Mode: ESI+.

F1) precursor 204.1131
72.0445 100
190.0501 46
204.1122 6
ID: Likely formula C11H13N3O ([M+H]+, ion C11H14N3O+). Estimated probability 0.94. It comes off at 14.3 min.
Annotated peaks: 72.0445 = C3H6NO+ | 204.1122 = C11H14N3O+ (precursor)

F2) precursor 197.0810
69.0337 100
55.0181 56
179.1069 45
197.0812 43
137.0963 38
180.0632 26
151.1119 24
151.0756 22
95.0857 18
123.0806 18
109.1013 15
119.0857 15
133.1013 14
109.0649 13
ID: Ion formula C10H13O4+; adduct and structure open. Estimated probability 1.00. It comes off at 14.3 min.
Annotated peaks: 55.0181 = C3H3O+ | 69.0337 = C4H5O+ | 95.0857 = C7H11+ | 109.0649 = C7H9O+ | 109.1013 = C8H13+ | 119.0857 = C9H11+ | 123.0806 = C8H11O+ | 151.0756 = C9H11O2+ | 197.0812 = C10H13O4+ (precursor)
Possible structures for C10H12O4 [M+H]+ (probability): Cantharidin, CC12C(=O)OC(=O)C1(C)C1CCC2O1 23% | 2-[(E)-but-2-enoyl]oxyethenyl (E)-but-2-enoate, CC=CC(=O)OC=COC(=O)C=CC 5% | none of these 72%

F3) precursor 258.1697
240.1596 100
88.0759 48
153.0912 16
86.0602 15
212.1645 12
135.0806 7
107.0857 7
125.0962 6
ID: Likely formula C13H23NO4 ([M+H]+, ion C13H24NO4+). Estimated probability 0.95. It comes off at 14.3 min.
Annotated peaks: 86.0602 = C4H8NO+ | 88.0759 = C4H10NO+ | 107.0857 = C8H11+ | 125.0962 = C8H13O+ | 135.0806 = C9H11O+ | 153.0912 = C9H13O2+ | 212.1645 = C12H22NO2+ | 240.1596 = C13H22NO3+
Possible structures for C13H23NO4 [M+H]+ (probability): O=C(O)CCCCCCCC(=O)N1CCOCC1 (in silico) 20% | none of these 80%

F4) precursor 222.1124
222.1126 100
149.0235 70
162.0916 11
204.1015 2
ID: Likely formula C12H15NO3 ([M+H]+, ion C12H16NO3+). Estimated probability 0.97. It comes off at 14.4 min.
Annotated peaks: 149.0235 = C8H5O3+ | 162.0916 = C10H12NO+ | 222.1126 = C12H16NO3+ (precursor)
Possible structures for C12H15NO3 [M+H]+ (probability): 4-(diethylcarbamoyl)benzoic acid, CCN(CC)C(=O)c1ccc(C(=O)O)cc1 30% | 3-(Diethylcarbamoyl)benzoic acid, CCN(CC)C(=O)c1cccc(C(=O)O)c1 11% | none of these 59%

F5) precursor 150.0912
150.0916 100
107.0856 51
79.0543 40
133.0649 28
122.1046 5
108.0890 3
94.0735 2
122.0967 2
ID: Ion formula C9H12NO+; adduct and structure open. Likely class: Benzene and substituted derivatives. Estimated probability 1.00. It comes off at 14.6 min.
Annotated peaks: 79.0543 = C6H7+ | 107.0856 = C8H11+ | 133.0649 = C9H9O+ | 150.0916 = C9H12NO+ (precursor)

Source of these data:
Mass spectrometer: Q Exactive HF
Study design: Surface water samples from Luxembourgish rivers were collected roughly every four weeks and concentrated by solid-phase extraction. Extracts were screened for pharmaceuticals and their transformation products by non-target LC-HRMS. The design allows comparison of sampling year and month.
Sample: method: LC-HRMS Q Exactive HF, positive mode; setting: river, Luxembourg monitoring; material: river surface water; extract: solid-phase extraction (HLB disk), acetonitrile/water 10:90
Title: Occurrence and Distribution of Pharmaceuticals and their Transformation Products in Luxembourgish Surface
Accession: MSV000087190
